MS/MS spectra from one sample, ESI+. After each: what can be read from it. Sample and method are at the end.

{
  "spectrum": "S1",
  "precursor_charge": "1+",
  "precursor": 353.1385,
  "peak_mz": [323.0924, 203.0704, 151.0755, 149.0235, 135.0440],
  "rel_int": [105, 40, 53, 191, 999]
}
Composition C21H21O5+; not identified further. Estimated probability 1.00. Retention time: 4.8 min.
Peak formulas, by exact mass: m/z 135.0440 C8H7O2+ | m/z 149.0235 C8H5O3+ | m/z 151.0755 C9H11O2+ | m/z 203.0704 C12H11O3+ (C9H10O2 lost) | m/z 323.0924 C19H15O5+ (C2H6 lost)

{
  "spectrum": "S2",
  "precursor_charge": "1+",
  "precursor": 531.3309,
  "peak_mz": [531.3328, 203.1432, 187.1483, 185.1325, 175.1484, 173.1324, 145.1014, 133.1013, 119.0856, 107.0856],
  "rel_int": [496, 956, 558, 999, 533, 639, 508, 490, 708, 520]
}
Level 3: related to the [M+H]+ ion of Bridgesigenin A, CC1(CO)CC2C3=CCC4C5(C)CCC(O)C(C)(C)C5CCC4(C)C3(C)C3CC2(CC1O)C(=O)O3, with +CO2 (+43.9898 Da). 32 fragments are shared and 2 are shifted. So [M+H]+ of C31H46O7. Treat the relationship as a lead only. Retention time: 4.8 min.
Peak formulas, by exact mass: m/z 107.0856 C8H11+ | m/z 119.0856 C9H11+ | m/z 175.1484 C13H19+ | m/z 185.1325 C14H17+ | m/z 187.1483 C14H19+ | m/z 203.1432 C14H19O+ | m/z 531.3328 C31H47O7+ precursor

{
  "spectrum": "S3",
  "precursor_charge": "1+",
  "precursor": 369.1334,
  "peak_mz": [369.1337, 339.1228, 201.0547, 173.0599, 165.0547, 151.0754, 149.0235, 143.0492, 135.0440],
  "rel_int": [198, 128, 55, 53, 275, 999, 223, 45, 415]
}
Composition C21H21O6+; not identified further. Estimated probability 1.00. Retention time: 4.8 min.
Peak formulas, by exact mass: m/z 135.0440 C8H7O2+ | m/z 143.0492 C10H7O+ | m/z 149.0235 C8H5O3+ | m/z 151.0754 C9H11O2+ | m/z 165.0547 C9H9O3+ | m/z 173.0599 C11H9O2+ (C10H12O4 lost) | m/z 201.0547 C12H9O3+ (C9H12O3 lost) | m/z 339.1228 C20H19O5+ (CH2O lost) | m/z 369.1337 C21H21O6+ precursor

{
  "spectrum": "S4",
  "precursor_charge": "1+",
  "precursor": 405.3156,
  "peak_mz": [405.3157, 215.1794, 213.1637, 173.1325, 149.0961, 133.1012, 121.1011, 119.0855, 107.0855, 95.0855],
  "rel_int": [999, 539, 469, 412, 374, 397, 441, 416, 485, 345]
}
Best ion formula, uncertain: C29H41O+. Estimated probability 0.59. Retention time: 4.8 min.
Peak formulas, by exact mass: m/z 95.0855 C7H11+ | m/z 107.0855 C8H11+ | m/z 119.0855 C9H11+ | m/z 149.0961 C10H13O+ | m/z 213.1637 C16H21+ (C13H20O lost) | m/z 215.1794 C16H23+ (C13H18O lost) | m/z 405.3157 C29H41O+ precursor

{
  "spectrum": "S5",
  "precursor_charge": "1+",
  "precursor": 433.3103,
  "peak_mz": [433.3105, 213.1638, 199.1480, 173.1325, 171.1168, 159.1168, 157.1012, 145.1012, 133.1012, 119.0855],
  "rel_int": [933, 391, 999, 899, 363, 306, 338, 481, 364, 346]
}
Composition C30H41O2+; not identified further. Estimated probability 0.99. Retention time: 4.9 min.
Peak formulas, by exact mass: m/z 119.0855 C9H11+ | m/z 199.1480 C15H19+ | m/z 213.1638 C16H21+ | m/z 433.3105 C30H41O2+ precursor

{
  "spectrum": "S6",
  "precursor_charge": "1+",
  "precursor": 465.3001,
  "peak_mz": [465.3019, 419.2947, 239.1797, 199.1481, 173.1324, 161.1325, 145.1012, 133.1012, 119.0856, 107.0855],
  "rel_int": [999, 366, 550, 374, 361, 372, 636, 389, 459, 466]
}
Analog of Dysolenticin B (CC(C)=CC1C=C(C2CCC3(C)C4=CCC5C(C)(C)C(=O)CCC5(C)C4CCC23C)C(=O)O1); mass difference +13.9793, +O -H2. (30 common, 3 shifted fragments) So [M+H]+ of C30H40O4. Treat the relationship as a lead only. Retention time: 4.9 min.
Peak formulas, by exact mass: m/z 107.0855 C8H11+ | m/z 119.0856 C9H11+ | m/z 199.1481 C15H19+ | m/z 239.1797 C18H23+ | m/z 419.2947 C29H39O2+ (CH2O2 lost) | m/z 465.3019 C30H41O4+ precursor

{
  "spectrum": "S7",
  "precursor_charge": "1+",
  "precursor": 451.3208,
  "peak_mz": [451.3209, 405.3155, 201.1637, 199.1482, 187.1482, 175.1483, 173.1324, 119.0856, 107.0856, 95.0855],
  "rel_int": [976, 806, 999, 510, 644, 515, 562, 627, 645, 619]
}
Composition C30H43O3+; not identified further. Likely class: Prenol lipids. Estimated probability 1.00. Retention time: 5.0 min.
Peak formulas, by exact mass: m/z 95.0855 C7H11+ | m/z 107.0856 C8H11+ | m/z 119.0856 C9H11+ | m/z 175.1483 C13H19+ | m/z 187.1482 C14H19+ | m/z 199.1482 C15H19+ | m/z 201.1637 C15H21+ | m/z 405.3155 C29H41O+ (CH2O2 lost) | m/z 451.3209 C30H43O3+ precursor

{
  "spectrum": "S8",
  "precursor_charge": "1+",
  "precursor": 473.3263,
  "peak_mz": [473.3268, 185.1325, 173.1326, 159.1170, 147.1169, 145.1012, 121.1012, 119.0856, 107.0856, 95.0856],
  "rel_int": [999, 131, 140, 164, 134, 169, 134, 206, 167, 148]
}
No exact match. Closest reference: a known compound, CC1CC(C(O)C(C)(C)O)OC2CC3(C)C4(C)CCC5C(C)(C)C(=O)CCC5(C)C4CCC3(O)C12O ([M+H-H2O]+ 489.3575), shifted by -16.0313 (-CH4). (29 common, 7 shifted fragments) That gives C29H45O5+. The link is tentative. Retention time: 5.0 min.
Peak formulas, by exact mass: m/z 95.0856 C7H11+ | m/z 107.0856 C8H11+ | m/z 119.0856 C9H11+ | m/z 185.1325 C14H17+ | m/z 473.3268 C29H45O5+ precursor

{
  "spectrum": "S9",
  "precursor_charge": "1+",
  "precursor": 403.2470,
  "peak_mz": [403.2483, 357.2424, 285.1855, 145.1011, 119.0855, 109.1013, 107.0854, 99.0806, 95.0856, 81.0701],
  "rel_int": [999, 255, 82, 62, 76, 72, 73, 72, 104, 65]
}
Best ion formula, uncertain: C24H35O5+. Estimated probability 0.79. Retention time: 5.0 min.
Peak formulas, by exact mass: m/z 81.0701 C6H9+ | m/z 95.0856 C7H11+ | m/z 99.0806 C6H11O+ | m/z 107.0854 C8H11+ | m/z 109.1013 C8H13+ | m/z 119.0855 C9H11+ | m/z 285.1855 C19H25O2+ (C5H10O3 lost) | m/z 357.2424 C23H33O3+ (CH2O2 lost) | m/z 403.2483 C24H35O5+ precursor

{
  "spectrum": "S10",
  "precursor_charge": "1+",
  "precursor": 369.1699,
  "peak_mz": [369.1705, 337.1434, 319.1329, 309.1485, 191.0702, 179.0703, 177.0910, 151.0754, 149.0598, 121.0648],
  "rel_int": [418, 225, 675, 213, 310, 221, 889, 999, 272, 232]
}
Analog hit: arctigenin | COc1cc(CC2C(=O)OCC2Cc2ccc(OC)c(OC)c2)ccc1O | [M+H-H2O]+ | delta +14.0157 | +CH2. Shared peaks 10, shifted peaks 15. Ion formula C22H25O5+. Reads as one more CH2 (methylated form or homolog). The scaffold is a hypothesis. Retention time: 5.0 min.
Peak formulas, by exact mass: m/z 121.0648 C8H9O+ | m/z 149.0598 C9H9O2+ | m/z 151.0754 C9H11O2+ | m/z 177.0910 C11H13O2+ (C11H12O3 lost) | m/z 179.0703 C10H11O3+ (C12H14O2 lost) | m/z 191.0702 C11H11O3+ (C11H14O2 lost) | m/z 309.1485 C20H21O3+ (C2H4O2 lost) | m/z 319.1329 C21H19O3+ (CH6O2 lost) | m/z 337.1434 C21H21O4+ (CH4O lost) | m/z 369.1705 C22H25O5+ precursor

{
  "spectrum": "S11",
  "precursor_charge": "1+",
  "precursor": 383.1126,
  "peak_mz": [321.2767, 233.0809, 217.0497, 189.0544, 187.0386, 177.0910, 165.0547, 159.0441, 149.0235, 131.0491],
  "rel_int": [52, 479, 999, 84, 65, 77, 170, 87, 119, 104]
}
Best ion formula, uncertain: C21H19O7+. Estimated probability 0.65. Retention time: 5.0 min.
Peak formulas, by exact mass: m/z 131.0491 C9H7O+ | m/z 149.0235 C8H5O3+ | m/z 159.0441 C10H7O2+ | m/z 165.0547 C9H9O3+ | m/z 177.0910 C11H13O2+ | m/z 187.0386 C11H7O3+ (C10H12O4 lost) | m/z 189.0544 C11H9O3+ (C10H10O4 lost) | m/z 217.0497 C12H9O4+ (C9H10O3 lost) | m/z 233.0809 C13H13O4+ (C8H6O3 lost)

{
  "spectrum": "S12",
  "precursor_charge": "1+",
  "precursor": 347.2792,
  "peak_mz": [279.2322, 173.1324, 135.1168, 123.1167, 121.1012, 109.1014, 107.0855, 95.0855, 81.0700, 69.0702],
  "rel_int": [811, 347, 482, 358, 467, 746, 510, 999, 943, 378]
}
Likely formula C19H38O5 ([M+H]+, ion C19H39O5+). Estimated probability 0.95. Retention time: 5.1 min.
Chance of each structure for C19H38O5 [M+H]+: methyl 9,10,18-trihydroxyoctadecanoate, COC(=O)CCCCCCCC(O)C(O)CCCCCCCCO: 0.04 | 9,18-dihydroxy-10-methoxyoctadecanoic acid, COC(CCCCCCCCO)C(O)CCCCCCCC(=O)O: 0.04 | 10,18-dihydroxy-9-methoxyoctadecanoic acid, COC(CCCCCCCC(=O)O)C(O)CCCCCCCCO: 0.04 | none of these: 0.88
Peak formulas, by exact mass: m/z 69.0702 C5H9+ | m/z 81.0700 C6H9+ | m/z 95.0855 C7H11+ | m/z 107.0855 C8H11+ | m/z 109.1014 C8H13+ | m/z 123.1167 C9H15+ | m/z 279.2322 C18H31O2+ (CH8O3 lost)

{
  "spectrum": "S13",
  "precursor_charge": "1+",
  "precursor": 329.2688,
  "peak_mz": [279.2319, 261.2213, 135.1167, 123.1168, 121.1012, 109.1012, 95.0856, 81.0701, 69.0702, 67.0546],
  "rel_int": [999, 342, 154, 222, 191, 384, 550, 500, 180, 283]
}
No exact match. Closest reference: FA 18:1;O methyl ester ([M+H-H2O]+ 295.2632), shifted by +34.0055 (+H2O2). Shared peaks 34, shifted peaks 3. Ion formula C19H37O4+. Suggests two hydroxyls across a double bond. The link is tentative. Retention time: 5.1 min.
Peak formulas, by exact mass: m/z 67.0546 C5H7+ | m/z 69.0702 C5H9+ | m/z 81.0701 C6H9+ | m/z 95.0856 C7H11+ | m/z 109.1012 C8H13+ | m/z 123.1168 C9H15+ | m/z 279.2319 C18H31O2+ (CH6O2 lost)

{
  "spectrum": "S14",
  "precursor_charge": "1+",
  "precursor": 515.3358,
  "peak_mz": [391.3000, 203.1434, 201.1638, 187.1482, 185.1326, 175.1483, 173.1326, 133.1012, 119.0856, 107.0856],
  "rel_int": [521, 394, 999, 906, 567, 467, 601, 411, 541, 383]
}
Composition C31H47O6+; not identified further. Estimated probability 0.99. Retention time: 5.1 min.
Peak formulas, by exact mass: m/z 107.0856 C8H11+ | m/z 119.0856 C9H11+ | m/z 175.1483 C13H19+ | m/z 185.1326 C14H17+ | m/z 187.1482 C14H19+ | m/z 201.1638 C15H21+ | m/z 203.1434 C14H19O+ | m/z 391.3000 C28H39O+ (C3H8O5 lost)

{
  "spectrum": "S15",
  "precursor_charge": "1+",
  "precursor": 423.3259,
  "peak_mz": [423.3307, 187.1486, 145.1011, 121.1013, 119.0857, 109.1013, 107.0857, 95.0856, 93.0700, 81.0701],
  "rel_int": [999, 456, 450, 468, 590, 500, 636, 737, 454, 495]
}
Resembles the [M+H-H2O]+ spectrum of enoxolone (CC1(C(=O)O)CCC2(C)CCC3(C)C(=CC(=O)C4C5(C)CCC(O)C(C)(C)C5CCC43C)C2C1, m/z 453.3363); the precursor differs by -CH2O. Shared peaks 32, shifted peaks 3. Ion formula C29H43O2+. The link is tentative. Retention time: 5.2 min.
Peak formulas, by exact mass: m/z 81.0701 C6H9+ | m/z 93.0700 C7H9+ | m/z 95.0856 C7H11+ | m/z 107.0857 C8H11+ | m/z 109.1013 C8H13+ | m/z 119.0857 C9H11+ | m/z 187.1486 C14H19+ | m/z 423.3307 C29H43O2+ precursor

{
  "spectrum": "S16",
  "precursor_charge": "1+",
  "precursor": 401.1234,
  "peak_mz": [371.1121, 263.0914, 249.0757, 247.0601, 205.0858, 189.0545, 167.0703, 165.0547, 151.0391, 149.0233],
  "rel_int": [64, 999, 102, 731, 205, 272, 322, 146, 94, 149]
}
Likely formula C21H20O8 ([M+H]+, ion C21H21O8+). Estimated probability 0.91. Retention time: 5.2 min.
Chance of each structure for C21H20O8 [M+H]+: COc1cc(C(c2cc(O)c3c(c2)OCO3)C2COC(=O)C2C)cc2c1OCO2: 0.06 | COc1cc(C2c3cc4c(c(O)c3CC3COC(=O)C32)OCO4)cc(OC)c1O: 0.06 | none of these: 0.88
Peak formulas, by exact mass: m/z 149.0233 C8H5O3+ | m/z 151.0391 C8H7O3+ | m/z 165.0547 C9H9O3+ | m/z 167.0703 C9H11O3+ | m/z 189.0545 C11H9O3+ | m/z 205.0858 C12H13O3+ (C9H8O5 lost) | m/z 247.0601 C13H11O5+ (C8H10O3 lost) | m/z 249.0757 C13H13O5+ (C8H8O3 lost) | m/z 263.0914 C14H15O5+ (C7H6O3 lost) | m/z 371.1121 C20H19O7+ (CH2O lost)

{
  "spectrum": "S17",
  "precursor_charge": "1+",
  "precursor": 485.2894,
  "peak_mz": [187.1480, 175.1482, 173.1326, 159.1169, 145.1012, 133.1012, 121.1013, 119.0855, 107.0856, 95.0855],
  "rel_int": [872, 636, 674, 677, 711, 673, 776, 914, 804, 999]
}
Composition C29H41O6+; not identified further. Estimated probability 0.96. Retention time: 5.3 min.
Peak formulas, by exact mass: m/z 95.0855 C7H11+ | m/z 107.0856 C8H11+ | m/z 119.0855 C9H11+ | m/z 175.1482 C13H19+ | m/z 187.1480 C14H19+

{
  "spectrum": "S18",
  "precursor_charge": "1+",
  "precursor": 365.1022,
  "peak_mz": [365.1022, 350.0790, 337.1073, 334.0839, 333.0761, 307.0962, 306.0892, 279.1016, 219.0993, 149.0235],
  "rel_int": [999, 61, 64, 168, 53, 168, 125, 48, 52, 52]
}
Composition C21H17O6+; not identified further. Estimated probability 0.99. Retention time: 5.3 min.
Peak formulas, by exact mass: m/z 149.0235 C8H5O3+ | m/z 279.1016 C18H15O3+ (C3H2O3 lost) | m/z 306.0892 C19H14O4+• | m/z 307.0962 C19H15O4+ (C2H2O2 lost) | m/z 333.0761 C20H13O5+ (CH4O lost) | m/z 334.0839 C20H14O5+• | m/z 337.1073 C20H17O5+ (CO lost) | m/z 350.0790 C20H14O6+• | m/z 365.1022 C21H17O6+ precursor

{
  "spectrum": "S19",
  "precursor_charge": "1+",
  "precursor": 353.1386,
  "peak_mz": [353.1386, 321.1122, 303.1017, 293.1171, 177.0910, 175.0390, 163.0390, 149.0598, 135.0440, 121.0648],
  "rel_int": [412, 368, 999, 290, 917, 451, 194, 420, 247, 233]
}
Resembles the [M+H-H2O]+ spectrum of arctigenin (COc1cc(CC2C(=O)OCC2Cc2ccc(OC)c(OC)c2)ccc1O, m/z 355.1540); the precursor differs by -H2. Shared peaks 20, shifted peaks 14. Ion formula C21H21O5+. Retention time: 5.3 min.
Peak formulas, by exact mass: m/z 121.0648 C8H9O+ | m/z 135.0440 C8H7O2+ | m/z 149.0598 C9H9O2+ | m/z 163.0390 C9H7O3+ (C12H14O2 lost) | m/z 175.0390 C10H7O3+ (C11H14O2 lost) | m/z 177.0910 C11H13O2+ (C10H8O3 lost) | m/z 293.1171 C19H17O3+ (C2H4O2 lost) | m/z 303.1017 C20H15O3+ (CH6O2 lost) | m/z 321.1122 C20H17O4+ (CH4O lost) | m/z 353.1386 C21H21O5+ precursor

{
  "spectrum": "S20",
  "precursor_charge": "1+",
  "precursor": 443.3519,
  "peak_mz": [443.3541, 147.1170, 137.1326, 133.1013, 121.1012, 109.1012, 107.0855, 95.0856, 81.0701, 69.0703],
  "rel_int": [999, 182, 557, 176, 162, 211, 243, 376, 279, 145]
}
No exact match. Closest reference: 24(S)-hydroxycholesterol, CC(C)C(O)CCC(C)C1CCC2C3CC=C4CC(O)CCC4(C)C3CCC12C ([M+H-H2O]+ 385.3465), shifted by +58.0055 (+C2H2O2). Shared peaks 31, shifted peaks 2. That gives C29H47O3+. The scaffold is a hypothesis. Retention time: 5.4 min.
Peak formulas, by exact mass: m/z 69.0703 C5H9+ | m/z 81.0701 C6H9+ | m/z 95.0856 C7H11+ | m/z 107.0855 C8H11+ | m/z 109.1012 C8H13+ | m/z 137.1326 C10H17+ | m/z 443.3541 C29H47O3+ precursor

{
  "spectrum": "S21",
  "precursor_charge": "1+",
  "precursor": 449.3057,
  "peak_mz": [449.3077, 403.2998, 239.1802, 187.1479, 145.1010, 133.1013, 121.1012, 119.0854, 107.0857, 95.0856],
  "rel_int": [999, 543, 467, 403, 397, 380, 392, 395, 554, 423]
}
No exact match. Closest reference: a known compound, CC(C)=CC1CC(C2CCC3(C)C4=CCC5C(C)(C)C(O)CCC5(C)C4CC(C=O)=C23)C(O)O1 ([M+H-2H2O]+ 433.3101), shifted by +15.9949 (+O). 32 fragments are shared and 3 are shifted. That gives C30H41O3+. The scaffold is a hypothesis. Retention time: 5.4 min.
Peak formulas, by exact mass: m/z 95.0856 C7H11+ | m/z 107.0857 C8H11+ | m/z 119.0854 C9H11+ | m/z 187.1479 C14H19+ | m/z 239.1802 C18H23+ | m/z 403.2998 C29H39O+ (CH2O2 lost) | m/z 449.3077 C30H41O3+ precursor

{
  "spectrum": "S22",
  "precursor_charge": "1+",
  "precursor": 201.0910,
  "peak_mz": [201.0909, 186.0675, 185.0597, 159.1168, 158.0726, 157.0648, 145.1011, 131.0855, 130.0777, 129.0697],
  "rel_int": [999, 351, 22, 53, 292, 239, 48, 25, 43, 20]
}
Composition C13H13O2+; not identified further. Estimated probability 1.00. Retention time: 5.4 min.
Peak formulas, by exact mass: m/z 129.0697 C10H9+ (C3H4O2 lost) | m/z 130.0777 C10H10+• | m/z 157.0648 C11H9O+ (C2H4O lost) | m/z 158.0726 C11H10O+• | m/z 185.0597 C12H9O2+ (CH4 lost) | m/z 186.0675 C12H10O2+• | m/z 201.0909 C13H13O2+ precursor

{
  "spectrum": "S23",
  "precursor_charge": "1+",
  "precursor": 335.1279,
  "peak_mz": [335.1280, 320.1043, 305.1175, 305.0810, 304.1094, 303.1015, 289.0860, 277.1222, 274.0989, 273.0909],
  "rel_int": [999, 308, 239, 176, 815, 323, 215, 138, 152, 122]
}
Composition C21H19O4+; not identified further. Estimated probability 1.00. Retention time: 5.5 min.
Peak formulas, by exact mass: m/z 273.0909 C19H13O2+ (C2H6O2 lost) | m/z 274.0989 C19H14O2+• | m/z 277.1222 C19H17O2+ (C2H2O2 lost) | m/z 289.0860 C19H13O3+ (C2H6O lost) | m/z 303.1015 C20H15O3+ (CH4O lost) | m/z 304.1094 C20H16O3+• | m/z 305.0810 C19H13O4+ (C2H6 lost) | m/z 305.1175 C20H17O3+ (CH2O lost) | m/z 320.1043 C20H16O4+• | m/z 335.1280 C21H19O4+ precursor

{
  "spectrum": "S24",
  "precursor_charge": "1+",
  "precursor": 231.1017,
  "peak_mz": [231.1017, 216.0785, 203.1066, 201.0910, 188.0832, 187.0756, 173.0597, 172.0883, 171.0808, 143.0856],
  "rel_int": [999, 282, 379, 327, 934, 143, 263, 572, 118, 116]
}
Likely formula C14H14O3 ([M+H]+, ion C14H15O3+). Estimated probability 0.95. Retention time: 5.5 min.
Peak formulas, by exact mass: m/z 143.0856 C11H11+ (C3H4O3 lost) | m/z 171.0808 C12H11O+ (C2H4O2 lost) | m/z 172.0883 C12H12O+• | m/z 173.0597 C11H9O2+ (C3H6O lost) | m/z 187.0756 C12H11O2+ (C2H4O lost) | m/z 188.0832 C12H12O2+• | m/z 201.0910 C13H13O2+ (CH2O lost) | m/z 203.1066 C13H15O2+ (CO lost) | m/z 216.0785 C13H12O3+• | m/z 231.1017 C14H15O3+ precursor

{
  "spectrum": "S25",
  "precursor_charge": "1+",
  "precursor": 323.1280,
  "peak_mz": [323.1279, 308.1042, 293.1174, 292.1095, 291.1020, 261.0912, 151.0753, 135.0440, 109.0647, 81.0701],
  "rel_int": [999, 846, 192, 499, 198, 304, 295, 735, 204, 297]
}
Composition C20H19O4+; not identified further. Estimated probability 0.98. Retention time: 5.5 min.
Peak formulas, by exact mass: m/z 81.0701 C6H9+ | m/z 109.0647 C7H9O+ | m/z 135.0440 C8H7O2+ (C12H12O2 lost) | m/z 151.0753 C9H11O2+ (C11H8O2 lost) | m/z 261.0912 C18H13O2+ (C2H6O2 lost) | m/z 291.1020 C19H15O3+ (CH4O lost) | m/z 292.1095 C19H16O3+• | m/z 293.1174 C19H17O3+ (CH2O lost) | m/z 308.1042 C19H16O4+• | m/z 323.1279 C20H19O4+ precursor

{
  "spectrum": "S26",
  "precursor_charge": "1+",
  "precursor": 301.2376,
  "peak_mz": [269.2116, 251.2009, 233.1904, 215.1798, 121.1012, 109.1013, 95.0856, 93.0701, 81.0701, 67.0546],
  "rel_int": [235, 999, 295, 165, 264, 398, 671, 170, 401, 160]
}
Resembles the [M+H]+ spectrum of a known compound (O=C(O)CCCCCCCCCCC(=O)CCCCC(=O)O, m/z 315.2166); the precursor differs by +H2 -O. 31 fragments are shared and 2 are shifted. That gives C17H32O4 ([M+H]+). Most simply a carbonyl reduced to CH2, position undetermined. Treat the relationship as a lead only. Retention time: 5.6 min.
Peak formulas, by exact mass: m/z 67.0546 C5H7+ | m/z 81.0701 C6H9+ | m/z 93.0701 C7H9+ | m/z 95.0856 C7H11+ | m/z 109.1013 C8H13+ (C9H20O4 lost) | m/z 215.1798 C16H23+ (CH10O4 lost) | m/z 233.1904 C16H25O+ (CH8O3 lost) | m/z 251.2009 C16H27O2+ (CH6O2 lost)

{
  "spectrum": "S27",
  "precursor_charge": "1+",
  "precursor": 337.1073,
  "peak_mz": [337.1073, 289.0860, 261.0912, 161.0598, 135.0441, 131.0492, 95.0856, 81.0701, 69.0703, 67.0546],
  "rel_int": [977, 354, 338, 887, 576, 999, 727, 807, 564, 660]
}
Composition C20H17O5+; not identified further. Estimated probability 1.00. Retention time: 5.7 min.
Peak formulas, by exact mass: m/z 67.0546 C5H7+ | m/z 69.0703 C5H9+ | m/z 81.0701 C6H9+ | m/z 131.0492 C9H7O+ | m/z 135.0441 C8H7O2+ | m/z 161.0598 C10H9O2+ (C10H8O3 lost) | m/z 261.0912 C18H13O2+ (C2H4O3 lost) | m/z 289.0860 C19H13O3+ (CH4O2 lost) | m/z 337.1073 C20H17O5+ precursor

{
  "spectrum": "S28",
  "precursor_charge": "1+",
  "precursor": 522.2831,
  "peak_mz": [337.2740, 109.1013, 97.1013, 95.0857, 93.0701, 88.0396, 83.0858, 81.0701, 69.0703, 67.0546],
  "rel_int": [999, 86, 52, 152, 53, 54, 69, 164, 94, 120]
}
Composition C24H45NO9P+; not identified further. Likely class: Glycerophospholipids. Estimated probability 0.99. Retention time: 5.8 min.
Peak formulas, by exact mass: m/z 67.0546 C5H7+ | m/z 69.0703 C5H9+ | m/z 81.0701 C6H9+ | m/z 83.0858 C6H11+ | m/z 88.0396 C3H6NO2+ | m/z 93.0701 C7H9+ | m/z 95.0857 C7H11+ | m/z 97.1013 C7H13+ | m/z 109.1013 C8H13+ | m/z 337.2740 C21H37O3+ (C3H8NO6P lost)

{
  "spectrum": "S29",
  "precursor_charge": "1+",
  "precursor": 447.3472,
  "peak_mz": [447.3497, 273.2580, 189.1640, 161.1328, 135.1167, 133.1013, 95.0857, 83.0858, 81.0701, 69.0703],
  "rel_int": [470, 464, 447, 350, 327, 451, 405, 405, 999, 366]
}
Composition C28H47O4+; not identified further. Estimated probability 1.00. Retention time: 5.9 min.
Peak formulas, by exact mass: m/z 69.0703 C5H9+ | m/z 81.0701 C6H9+ | m/z 83.0858 C6H11+ | m/z 95.0857 C7H11+ | m/z 189.1640 C14H21+ | m/z 273.2580 C20H33+ (C8H14O4 lost) | m/z 447.3497 C28H47O4+ precursor

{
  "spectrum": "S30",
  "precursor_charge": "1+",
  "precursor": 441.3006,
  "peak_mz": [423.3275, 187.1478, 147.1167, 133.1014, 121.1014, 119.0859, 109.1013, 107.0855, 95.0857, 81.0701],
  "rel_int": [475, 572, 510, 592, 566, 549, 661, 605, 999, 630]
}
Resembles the [M+H-H2O]+ spectrum of 3-O-acetyl-11-hydroxy-beta-boswellic acid (CC(=O)OC1CCC2(C)C(CCC3(C)C2C(O)C=C2C4C(C)C(C)CCC4(C)CCC23C)C1(C)C(=O)O, m/z 497.3625); the precursor differs by -C4H8. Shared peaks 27, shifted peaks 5. Ion formula C28H41O4+. The scaffold is a hypothesis. Retention time: 5.9 min.
Peak formulas, by exact mass: m/z 81.0701 C6H9+ | m/z 95.0857 C7H11+ | m/z 107.0855 C8H11+ | m/z 109.1013 C8H13+ | m/z 119.0859 C9H11+ | m/z 187.1478 C14H19+

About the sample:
Source given for the study: environmental samples
Mass spectrometer: Q Exactive
Sample: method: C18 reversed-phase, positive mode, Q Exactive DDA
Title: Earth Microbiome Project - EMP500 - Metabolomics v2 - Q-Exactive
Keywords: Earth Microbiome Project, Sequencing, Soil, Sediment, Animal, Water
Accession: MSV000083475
